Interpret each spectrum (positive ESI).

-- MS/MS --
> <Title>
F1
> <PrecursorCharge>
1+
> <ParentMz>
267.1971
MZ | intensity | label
81.071 | 128 | C6H9+
93.070 | 107 | C7H9+
95.050 | 114 | C6H7O+
95.086 | 146 | C7H11+
107.086 | 112 | C8H11+
109.065 | 94 | C7H9O+
109.102 | 85 | C8H13+
119.086 | 101 | C9H11+
121.101 | 109 | C9H13+
123.081 | 87 | C8H11O+
133.101 | 86 | C10H13+
181.159 | 135 | C12H21O+
189.164 | 95 | C14H21+
207.175 | 113 | C14H23O+
235.169 | 248 | C15H23O2+
249.185 | 634 | C16H25O2+
250.188 | 116 | 
267.196 | 1000 | precursor
-> Composition C16H27O3+; not identified further. Confidence 1.00. RT 10.0 min.

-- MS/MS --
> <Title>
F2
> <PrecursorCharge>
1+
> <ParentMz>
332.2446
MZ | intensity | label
69.071 | 41 | C5H9+
72.081 | 120 | 
81.071 | 47 | C6H9+
95.086 | 54 | C7H11+
121.102 | 63 | C9H13+
125.060 | 51 | C7H9O2+
163.148 | 43 | C12H19+
181.159 | 249 | C12H21O+
223.170 | 87 | C14H23O2+
233.154 | 53 | C15H21O2+
251.164 | 565 | C15H23O3+
252.168 | 81 | 
255.196 | 45 | C15H27O3+
269.175 | 1000 | C15H25O4+
270.178 | 155 | 
283.190 | 326 | C16H27O4+
284.194 | 44 | 
296.331 | 45 | 
-> Likely formula C17H30O5 ([M+NH4]+, ion C17H34NO5+). Confidence 0.96. RT 10.0 min.

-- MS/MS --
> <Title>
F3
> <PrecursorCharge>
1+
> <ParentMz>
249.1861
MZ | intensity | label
67.055 | 162 | C5H7+
79.055 | 141 | C6H7+
81.071 | 262 | C6H9+
93.070 | 266 | C7H9+
95.086 | 279 | C7H11+
97.065 | 151 | C6H9O+
107.086 | 231 | C8H11+
109.065 | 203 | C7H9O+
109.102 | 193 | C8H13+
119.086 | 179 | C9H11+
121.101 | 306 | C9H13+
123.081 | 169 | C8H11O+
125.060 | 201 | C7H9O2+
133.101 | 193 | C10H13+
135.117 | 162 | C10H15+
181.159 | 426 | C12H21O+
247.170 | 169 | 
249.185 | 1000 | precursor
-> Composition C16H25O2+; not identified further. Confidence 1.00. RT 10.1 min.

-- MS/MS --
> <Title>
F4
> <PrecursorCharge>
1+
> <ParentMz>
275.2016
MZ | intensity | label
71.086 | 114 | C5H11+
81.070 | 124 | C6H9+
89.060 | 251 | 
93.070 | 131 | C7H9+
95.086 | 140 | C7H11+
105.070 | 125 | C8H9+
107.086 | 133 | C8H11+
119.086 | 167 | C9H11+
121.101 | 138 | C9H13+
133.101 | 198 | C10H13+
135.117 | 107 | C10H15+
145.101 | 130 | C11H13+
147.117 | 137 | C11H15+
159.117 | 137 | C12H15+
215.143 | 131 | C15H19O+
273.185 | 120 | 
273.326 | 174 | 
275.201 | 1000 | precursor
-> Composition C18H27O2+; not identified further. Confidence 1.00. RT 10.1 min.

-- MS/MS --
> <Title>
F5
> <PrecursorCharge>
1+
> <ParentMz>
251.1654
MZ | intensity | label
67.055 | 156 | C5H7+
81.071 | 274 | C6H9+
93.070 | 206 | C7H9+
95.086 | 301 | C7H11+
97.065 | 162 | C6H9O+
107.086 | 194 | C8H11+
109.065 | 156 | C7H9O+
109.102 | 228 | C8H13+
119.086 | 169 | C9H11+
121.101 | 235 | C9H13+
125.060 | 217 | C7H9O2+
133.101 | 120 | C10H13+
135.117 | 144 | C10H15+
137.096 | 209 | C9H13O+
181.159 | 422 | C12H21O+
233.154 | 132 | C15H21O2+
249.185 | 317 | 
251.164 | 1000 | precursor
-> Composition C15H23O3+; not identified further. Confidence 1.00. RT 10.1 min.

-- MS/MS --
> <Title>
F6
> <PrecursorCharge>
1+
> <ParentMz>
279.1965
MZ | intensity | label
57.071 | 130 | C4H9+
81.071 | 211 | C6H9+
93.070 | 132 | C7H9+
95.086 | 214 | C7H11+
107.086 | 150 | C8H11+
109.102 | 173 | C8H13+
121.102 | 150 | C9H13+
135.117 | 132 | C10H15+
137.096 | 177 | C9H13O+
145.101 | 132 | C11H13+
149.023 | 555 | 
163.112 | 206 | C11H15O+
219.175 | 752 | C15H23O+
236.164 | 143 | 
247.169 | 226 | C16H23O2+
249.185 | 335 | C16H25O2+
277.216 | 151 | 
279.195 | 1000 | precursor
-> Composition C17H27O3+; not identified further. Confidence 0.99. RT 10.1 min.

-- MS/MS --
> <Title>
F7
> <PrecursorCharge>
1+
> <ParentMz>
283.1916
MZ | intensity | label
57.071 | 238 | C4H9+
69.071 | 214 | C5H9+
71.086 | 417 | C5H11+
85.102 | 317 | C6H13+
95.086 | 340 | C7H11+
109.102 | 664 | C8H13+
121.065 | 226 | C8H9O+
121.101 | 283 | C9H13+
123.117 | 462 | C9H15+
139.075 | 289 | C8H11O2+
163.148 | 385 | C12H19+
165.164 | 484 | C12H21+
181.086 | 281 | C10H13O3+
205.159 | 319 | C14H21O+
209.154 | 541 | C13H21O2+
233.154 | 323 | C15H21O2+
251.164 | 213 | C15H23O3+
283.190 | 1000 | precursor
-> Tentative composition C16H27O4+. Confidence 0.89. RT 10.1 min.

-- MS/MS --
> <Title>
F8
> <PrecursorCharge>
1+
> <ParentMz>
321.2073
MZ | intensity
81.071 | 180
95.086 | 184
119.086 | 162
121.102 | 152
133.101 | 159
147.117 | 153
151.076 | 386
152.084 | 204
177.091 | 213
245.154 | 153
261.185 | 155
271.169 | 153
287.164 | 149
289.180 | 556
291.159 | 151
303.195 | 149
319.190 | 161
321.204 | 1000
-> No annotation. RT 10.1 min.

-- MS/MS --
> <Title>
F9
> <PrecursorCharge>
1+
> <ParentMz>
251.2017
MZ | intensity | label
67.055 | 339 | C5H7+
69.071 | 235 | C5H9+
81.071 | 507 | C6H9+
93.070 | 385 | C7H9+
95.086 | 600 | C7H11+
107.086 | 367 | C8H11+
109.102 | 513 | C8H13+
113.096 | 236 | C7H13O+
121.101 | 452 | C9H13+
123.117 | 241 | C9H15+
125.096 | 644 | C8H13O+
133.101 | 250 | C10H13+
135.117 | 312 | C10H15+
137.096 | 225 | C9H13O+
151.112 | 242 | C10H15O+
233.190 | 235 | C16H25O+
249.185 | 340 | 
251.201 | 1000 | precursor
-> Composition C16H27O2+; not identified further. Confidence 1.00. RT 10.1 min.

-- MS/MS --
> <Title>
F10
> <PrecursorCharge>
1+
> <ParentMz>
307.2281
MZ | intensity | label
67.055 | 223 | C5H7+
69.071 | 219 | C5H9+
81.071 | 333 | C6H9+
93.070 | 267 | C7H9+
95.086 | 356 | C7H11+
107.086 | 288 | C8H11+
109.102 | 256 | C8H13+
119.086 | 267 | C9H11+
121.101 | 270 | C9H13+
123.081 | 250 | C8H11O+
133.101 | 290 | C10H13+
145.101 | 215 | C11H13+
151.112 | 294 | C10H15O+
275.164 | 230 | 
275.201 | 513 | C18H27O2+
277.216 | 250 | C18H29O2+
305.302 | 277 | 
307.227 | 1000 | precursor
-> Composition C19H31O3+; not identified further. Confidence 1.00. RT 10.1 min.

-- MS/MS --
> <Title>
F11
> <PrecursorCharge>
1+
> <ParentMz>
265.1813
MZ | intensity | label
67.055 | 188 | C5H7+
71.086 | 334 | C5H11+
81.071 | 237 | C6H9+
83.086 | 148 | C6H11+
93.070 | 206 | C7H9+
95.086 | 302 | C7H11+
99.081 | 292 | C6H11O+
107.086 | 191 | C8H11+
109.102 | 249 | C8H13+
119.086 | 185 | C9H11+
121.101 | 203 | C9H13+
133.101 | 251 | C10H13+
137.096 | 273 | C9H13O+
147.117 | 174 | C11H15+
151.112 | 1000 | C10H15O+
233.154 | 218 | C15H21O2+
249.185 | 699 | 
265.180 | 541 | precursor
-> Composition C16H25O3+; not identified further. Confidence 0.98. RT 10.1 min.

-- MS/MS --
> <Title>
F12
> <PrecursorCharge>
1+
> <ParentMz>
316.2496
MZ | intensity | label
58.066 | 97 | 
71.086 | 82 | C5H11+
81.071 | 62 | C6H9+
95.086 | 74 | C7H11+
99.081 | 109 | C6H11O+
118.087 | 158 | 
133.101 | 98 | C10H13+
137.096 | 55 | C9H13O+
151.112 | 194 | C10H15O+
161.096 | 65 | C11H13O+
203.180 | 57 | C15H23+
221.190 | 72 | C15H25O+
249.185 | 309 | C16H25O2+
267.196 | 1000 | C16H27O3+
268.199 | 153 | 
281.211 | 199 | C17H29O3+
314.285 | 73 | 
314.305 | 837 | 
-> Likely formula C17H30O4 ([M+NH4]+, ion C17H34NO4+). Confidence 0.99. RT 10.1 min.

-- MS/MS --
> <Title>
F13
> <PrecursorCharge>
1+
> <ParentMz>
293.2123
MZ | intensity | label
67.055 | 224 | C5H7+
81.071 | 406 | C6H9+
93.070 | 248 | C7H9+
95.086 | 450 | C7H11+
107.086 | 298 | C8H11+
109.102 | 306 | C8H13+
119.086 | 286 | C9H11+
121.101 | 316 | C9H13+
133.101 | 252 | C10H13+
135.117 | 231 | C10H15+
147.117 | 211 | C11H15+
163.112 | 233 | C11H15O+
165.128 | 196 | C11H17O+
233.154 | 234 | C15H21O2+
261.149 | 309 | 
275.201 | 295 | C18H27O2+
291.232 | 202 | 
293.211 | 1000 | precursor
-> Composition C18H29O3+; not identified further. Likely class: Fatty Acyls. Confidence 1.00. RT 10.1 min.

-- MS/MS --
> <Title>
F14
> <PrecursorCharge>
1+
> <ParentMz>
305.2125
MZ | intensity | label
81.071 | 223 | C6H9+
93.070 | 178 | C7H9+
95.086 | 218 | C7H11+
107.086 | 174 | C8H11+
119.086 | 206 | C9H11+
121.101 | 172 | C9H13+
131.086 | 154 | C10H11+
133.101 | 190 | C10H13+
135.081 | 154 | C9H11O+
145.101 | 182 | C11H13+
149.096 | 188 | C10H13O+
245.154 | 162 | C16H21O2+
273.185 | 283 | C18H25O2+
275.164 | 154 | C17H23O3+
275.201 | 201 | C18H27O2+
287.164 | 193 | 
303.195 | 169 | 
305.211 | 1000 | precursor
-> Composition C19H29O3+; not identified further. Confidence 1.00. RT 10.1 min.

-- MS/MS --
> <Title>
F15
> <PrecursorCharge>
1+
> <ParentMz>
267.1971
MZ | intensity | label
55.055 | 52 | C4H7+
67.055 | 75 | C5H7+
71.086 | 180 | C5H11+
81.071 | 70 | C6H9+
83.086 | 67 | C6H11+
93.070 | 76 | C7H9+
95.050 | 50 | C6H7O+
95.086 | 99 | C7H11+
99.081 | 153 | C6H11O+
107.086 | 49 | C8H11+
109.102 | 85 | C8H13+
119.086 | 57 | C9H11+
121.102 | 49 | C9H13+
133.101 | 86 | C10H13+
137.096 | 102 | C9H13O+
151.112 | 478 | C10H15O+
249.185 | 269 | C16H25O2+
267.196 | 1000 | precursor
-> Level 3: related to FA 18:3;O, with -C2H4 (-28.0313 Da). Formula C16H26O3, [M+H]+. Most simply C2H4 fewer (chain two carbons shorter), position undetermined. The scaffold is a hypothesis. May be an in-source fragment of F12. RT 10.1 min.

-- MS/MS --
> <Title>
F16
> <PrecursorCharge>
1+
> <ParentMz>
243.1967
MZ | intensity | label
67.055 | 81 | C5H7+
69.071 | 104 | C5H9+
81.071 | 238 | C6H9+
83.086 | 306 | C6H11+
95.086 | 479 | C7H11+
97.102 | 90 | C7H13+
109.102 | 387 | C8H13+
123.117 | 96 | C9H15+
135.117 | 137 | 
165.164 | 251 | C12H21+
171.117 | 82 | 
175.148 | 217 | C13H19+
183.117 | 129 | 
185.133 | 94 | 
211.169 | 157 | C13H23O2+
215.143 | 81 | 
229.180 | 1000 | C13H25O3+
230.183 | 156 | 
-> Likely formula C14H26O3 ([M+H]+, ion C14H27O3+). Confidence 0.96. RT 10.1 min.
Chance of each structure for C14H26O3 [M+H]+: methyl 11-oxotridecanoate, CCC(=O)CCCCCCCCCC(=O)OC (0.13); something else (0.87)

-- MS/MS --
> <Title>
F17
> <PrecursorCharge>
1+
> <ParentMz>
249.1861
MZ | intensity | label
67.055 | 149 | C5H7+
71.086 | 109 | C5H11+
79.055 | 117 | C6H7+
81.071 | 235 | C6H9+
93.070 | 216 | C7H9+
95.086 | 282 | C7H11+
107.086 | 182 | C8H11+
109.102 | 210 | C8H13+
119.086 | 156 | C9H11+
121.102 | 266 | C9H13+
133.101 | 206 | C10H13+
135.117 | 153 | C10H15+
137.096 | 134 | C9H13O+
147.117 | 149 | C11H15+
151.112 | 425 | C10H15O+
173.133 | 101 | C13H17+
247.170 | 214 | 
249.185 | 1000 | precursor
-> Composition C16H25O2+; not identified further. Confidence 1.00. RT 10.1 min.

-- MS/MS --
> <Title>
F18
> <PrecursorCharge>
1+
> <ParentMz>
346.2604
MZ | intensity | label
81.071 | 180 | C6H9+
95.086 | 247 | C7H11+
109.102 | 319 | C8H13+
119.086 | 103 | C9H11+
121.102 | 165 | C9H13+
123.117 | 116 | C9H15+
133.101 | 108 | C10H13+
135.117 | 154 | C10H15+
137.096 | 114 | C9H13O+
139.076 | 229 | C8H11O2+
153.091 | 164 | C9H13O2+
201.164 | 443 | C15H21+
219.175 | 477 | C15H23O+
247.170 | 121 | C16H23O2+
251.201 | 1000 | C16H27O2+
252.204 | 185 | 
265.180 | 282 | C16H25O3+
297.206 | 354 | C17H29O4+
-> Composition C18H36NO5+; not identified further. Confidence 1.00. RT 10.2 min.

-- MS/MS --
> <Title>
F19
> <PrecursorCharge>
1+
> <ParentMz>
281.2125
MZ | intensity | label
71.086 | 466 | C5H11+
81.071 | 468 | C6H9+
95.086 | 934 | C7H11+
107.086 | 405 | C8H11+
109.102 | 1000 | C8H13+
121.102 | 454 | C9H13+
123.117 | 539 | C9H15+
137.096 | 446 | C9H13O+
163.148 | 657 | C12H19+
165.164 | 451 | C12H21+
205.159 | 414 | C14H21O+
209.154 | 901 | C13H21O2+
233.154 | 367 | C15H21O2+
249.185 | 356 | C16H25O2+
251.164 | 398 | C15H23O3+
279.196 | 346 | 
279.232 | 465 | 
281.211 | 547 | precursor
-> Composition C17H29O3+; not identified further. Confidence 1.00. RT 10.2 min.

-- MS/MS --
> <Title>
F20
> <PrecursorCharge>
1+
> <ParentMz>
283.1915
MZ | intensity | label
57.071 | 338 | C4H9+
71.086 | 335 | C5H11+
81.070 | 396 | C6H9+
95.086 | 663 | C7H11+
107.086 | 357 | C8H11+
109.102 | 734 | C8H13+
111.044 | 292 | C6H7O2+
121.101 | 397 | C9H13+
123.117 | 323 | C9H15+
163.148 | 422 | C12H19+
195.174 | 456 | C13H23O+
205.159 | 327 | C14H21O+
209.154 | 917 | C13H21O2+
223.169 | 304 | C14H23O2+
233.154 | 308 | C15H21O2+
251.164 | 688 | C15H23O3+
269.175 | 457 | C15H25O4+
283.191 | 1000 | precursor
-> Composition C16H27O4+; not identified further. Confidence 1.00. RT 10.2 min.

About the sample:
Listed for the study as a whole: Synechococcus, environmental samples
MS platform: Q Exactive HF-X
Preparation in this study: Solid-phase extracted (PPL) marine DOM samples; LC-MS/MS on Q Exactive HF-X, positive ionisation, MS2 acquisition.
Method: positive mode, MS2, Q Exactive HF-X
Project: DOM Interlab-LCMS 2021 - lab 18
MassIVE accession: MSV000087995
